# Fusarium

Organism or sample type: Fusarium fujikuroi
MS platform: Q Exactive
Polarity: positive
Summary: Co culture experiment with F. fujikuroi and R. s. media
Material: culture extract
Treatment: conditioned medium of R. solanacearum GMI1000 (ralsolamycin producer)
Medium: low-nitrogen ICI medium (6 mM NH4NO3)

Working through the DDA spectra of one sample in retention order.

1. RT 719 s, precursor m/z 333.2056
81.071; 0.12 (C6H9+) | 93.071; 0.28 (C7H9+) | 95.086; 0.21 (C7H11+) | 97.102; 0.10 (C7H13+) | 105.071; 0.19 (C8H9+) | 107.086; 0.12 (C8H11+) | 109.102; 0.20 (C8H13+) | 115.076; 0.10 (C6H11O2+) | 119.086; 0.13 (C9H11+) | 121.102; 0.31 (C9H13+) | 123.117; 0.17 (C9H15+) | 135.117; 0.14 (C10H15+) | 221.117; 0.10 (C13H17O3+) | 241.195; 0.23 (C18H25+) | 251.179; 0.28 (C19H23+) | 269.190; 0.70 (C19H25O+) | 270.193; 0.16 | 287.201; 0.31 (C19H27O2+) | 297.185; 0.24 (C20H25O2+) | 315.196; 1.00 (C20H27O3+) | 316.199; 0.25 | 333.206; 0.52 (precursor)
ID: Composition C20H29O4+; not identified further. (p = 1.00)

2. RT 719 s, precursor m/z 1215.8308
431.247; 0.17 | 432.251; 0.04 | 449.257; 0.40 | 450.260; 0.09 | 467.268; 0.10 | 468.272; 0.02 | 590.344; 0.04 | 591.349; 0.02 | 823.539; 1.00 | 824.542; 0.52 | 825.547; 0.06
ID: Not annotated.

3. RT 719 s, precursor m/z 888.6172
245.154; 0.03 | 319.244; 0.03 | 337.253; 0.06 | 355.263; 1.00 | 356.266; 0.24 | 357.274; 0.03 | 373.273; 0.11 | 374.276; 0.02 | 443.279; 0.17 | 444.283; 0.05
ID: Unknown.

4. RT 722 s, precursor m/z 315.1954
69.071; 0.25 (C5H9+) | 73.066; 0.18 (C4H9O+) | 81.071; 0.41 (C6H9+) | 93.071; 0.28 (C7H9+) | 95.086; 0.44 (C7H11+) | 97.102; 0.20 (C7H13+) | 101.060; 0.28 (C5H9O2+) | 105.070; 0.30 (C8H9+) | 107.086; 0.23 (C8H11+) | 109.102; 0.24 (C8H13+) | 115.075; 0.18 (C6H11O2+) | 121.102; 0.42 (C9H13+) | 125.097; 0.18 (C8H13O+) | 133.102; 0.21 (C10H13+) | 221.117; 0.28 (C13H17O3+) | 241.195; 0.29 (C18H25+) | 253.196; 0.17 (C19H25+) | 269.154; 0.27 (C18H21O2+) | 269.190; 0.44 (C19H25O+) | 271.205; 0.40 (C19H27O+) | 297.182; 0.17 | 315.196; 1.00 (precursor)
ID: Composition C20H27O3+; not identified further. (p = 0.99)

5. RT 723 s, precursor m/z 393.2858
71.087; 0.03 | 73.066; 0.03 | 115.076; 0.46 (C6H11O2+) | 149.023; 0.22 (C8H5O3+) | 150.027; 0.04 | 269.190; 0.03 | 357.278; 0.02 | 376.259; 1.00 (C21H34N3O3+) | 377.262; 0.25 | 378.266; 0.03
ID: Tentative composition C21H37N4O3+. (p = 0.64).
Chance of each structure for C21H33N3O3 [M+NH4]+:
- CC(C)(C)C(=O)Nc1cc(NC(=O)C(C)(C)C)cc(NC(=O)C(C)(C)C)c1 0.25
- not listed 0.75

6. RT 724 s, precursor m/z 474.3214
76.040; 0.44 (C2H6NO2+) | 107.086; 0.12 (C8H11+) | 121.102; 0.10 (C9H13+) | 135.117; 0.14 (C10H15+) | 147.117; 0.10 (C11H15+) | 149.133; 0.12 (C11H17+) | 158.081; 0.22 (C7H12NO3+) | 161.133; 0.14 (C12H17+) | 175.148; 0.08 (C13H19+) | 201.164; 0.12 (C15H21+) | 203.144; 0.09 (C14H19O+) | 211.149; 0.14 (C16H19+) | 215.180; 0.27 (C16H23+) | 225.164; 0.09 (C17H21+) | 229.159; 0.16 (C16H21O+) | 229.195; 0.09 (C17H25+) | 321.258; 0.48 (C24H33+) | 322.262; 0.14 | 339.268; 0.73 (C24H35O+) | 340.272; 0.22 | 414.300; 1.00 (C26H40NO3+) | 415.304; 0.33
ID: Composition C28H44NO5+; not identified further. (p = 0.90)

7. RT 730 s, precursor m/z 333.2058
81.071; 0.08 (C6H9+) | 93.071; 0.15 (C7H9+) | 95.086; 0.11 (C7H11+) | 105.071; 0.39 (C8H9+) | 109.101; 0.12 (C8H13+) | 115.076; 0.10 (C6H11O2+) | 119.086; 0.07 (C9H11+) | 121.102; 0.16 (C9H13+) | 123.117; 0.07 (C9H15+) | 135.117; 0.08 (C10H15+) | 149.060; 1.00 (C9H9O2+) | 150.064; 0.11 | 239.180; 0.07 (C18H23+) | 241.195; 0.15 (C18H25+) | 251.179; 0.11 (C19H23+) | 269.190; 0.23 (C19H25O+) | 285.185; 0.08 (C19H25O2+) | 287.201; 0.15 (C19H27O2+) | 297.184; 0.10 (C20H25O2+) | 315.196; 0.43 (C20H27O3+) | 316.199; 0.10 | 333.205; 0.31 (precursor)
ID: Composition C20H29O4+; not identified further. (p = 1.00)

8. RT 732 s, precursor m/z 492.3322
76.040; 0.24 (C2H6NO2+) | 135.081; 0.09 | 135.117; 0.09 (C10H15+) | 149.133; 0.07 (C11H17+) | 158.081; 0.11 (C7H12NO3+) | 161.133; 0.07 (C12H17+) | 201.164; 0.07 (C15H21+) | 211.148; 0.09 (C16H19+) | 215.180; 0.17 (C16H23+) | 229.159; 0.10 (C16H21O+) | 229.195; 0.06 (C17H25+) | 252.159; 0.06 (C14H22NO3+) | 317.227; 0.06 | 321.258; 0.30 | 322.262; 0.07 | 335.237; 0.16 | 339.269; 0.50 (C24H35O+) | 340.271; 0.14 | 353.247; 0.23 | 371.258; 0.07 (C24H35O3+) | 414.300; 1.00 (C26H40NO3+) | 415.304; 0.29
ID: C28H46NO6+; most likely C28H45NO6 as [M+H]+. No structure assigned. Likely class: Steroids and steroid derivatives. (p = 0.96)

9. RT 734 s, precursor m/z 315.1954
73.066; 0.14 (C4H9O+) | 81.071; 0.14 (C6H9+) | 95.086; 0.20 (C7H11+) | 97.102; 0.12 (C7H13+) | 101.061; 0.17 (C5H9O2+) | 102.092; 0.14 | 105.034; 0.13 (C7H5O+) | 105.071; 0.51 (C8H9+) | 109.102; 0.15 (C8H13+) | 115.076; 0.15 (C6H11O2+) | 149.060; 1.00 (C9H9O2+) | 209.133; 0.14 (C16H17+) | 241.158; 0.18 (C17H21O+) | 241.195; 0.18 (C18H25+) | 251.179; 0.16 (C19H23+) | 253.196; 0.13 (C19H25+) | 269.154; 0.28 (C18H21O2+) | 269.190; 0.50 (C19H25O+) | 270.191; 0.13 | 271.206; 0.35 (C19H27O+) | 297.185; 0.21 (C20H25O2+) | 315.195; 0.50 (precursor)
ID: Composition C20H27O3+; not identified further. (p = 0.99)

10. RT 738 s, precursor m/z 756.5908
57.071; 0.09 (C4H9+) | 67.055; 0.15 (C5H7+) | 69.071; 0.18 (C5H9+) | 71.087; 0.10 (C5H11+) | 81.071; 0.22 (C6H9+) | 83.086; 0.21 (C6H11+) | 85.102; 0.08 (C6H13+) | 93.071; 0.07 (C7H9+) | 95.086; 0.25 (C7H11+) | 97.102; 0.17 (C7H13+) | 109.102; 0.15 (C8H13+) | 111.117; 0.09 (C8H15+) | 121.102; 0.12 (C9H13+) | 123.117; 0.07 (C9H15+) | 135.117; 0.09 (C10H15+) | 292.300; 0.14 (C20H38N+) | 339.290; 0.06 (C21H39O3+) | 367.321; 1.00 (C23H43O3+) | 368.324; 0.25 | 389.063; 0.30 | 390.067; 0.09 | 390.276; 0.19 (C20H41NO4P+)
ID: C43H83NO7P+; most likely C43H82NO7P as [M+H]+. No structure assigned. (p = 0.98)

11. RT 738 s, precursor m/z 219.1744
57.071; 0.02 (C4H9+) | 73.066; 0.03 (C4H9O+) | 101.061; 0.04 | 105.034; 0.02 | 105.070; 0.02 (C8H9+) | 109.102; 0.02 | 119.086; 0.03 (C9H11+) | 121.029; 0.07 | 121.065; 0.03 | 133.102; 0.02 (C10H13+) | 135.117; 0.03 (C10H15+) | 147.044; 0.02 | 159.117; 0.06 (C12H15+) | 161.096; 0.02 | 161.133; 0.02 (C12H17+) | 165.055; 0.02 | 180.066; 0.02 | 203.144; 0.06 (C14H19O+) | 203.180; 0.02 | 205.159; 0.42 (C14H21O+) | 206.162; 0.04 | 219.175; 1.00 (precursor)
ID: Composition C15H23O+; not identified further. (p = 1.00).
Chance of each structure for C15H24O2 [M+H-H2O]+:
- 2,6-di-tert-butyl-4-methoxyphenol, COc1cc(C(C)(C)C)c(O)c(C(C)(C)C)c1 0.12
- 3,5-Di-tert-butyl-4-hydroxybenzyl alcohol, CC(C)(C)c1cc(CO)cc(C(C)(C)C)c1O 0.10
- not listed 0.78

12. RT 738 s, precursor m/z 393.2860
71.087; 0.03 | 95.086; 0.03 | 115.076; 0.03 | 149.024; 0.23 (C8H5O3+) | 150.027; 0.05 | 167.034; 0.02 | 251.179; 0.02 | 269.190; 0.09 (C19H25O+) | 270.194; 0.03 | 287.201; 0.03 | 297.185; 0.03 | 315.196; 0.03 | 376.259; 1.00 (C21H34N3O3+) | 377.262; 0.26 | 378.265; 0.03
ID: Tentative composition C21H37N4O3+. (p = 0.64).
Chance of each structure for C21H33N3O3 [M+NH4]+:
- CC(C)(C)C(=O)Nc1cc(NC(=O)C(C)(C)C)cc(NC(=O)C(C)(C)C)c1 0.25
- not listed 0.75
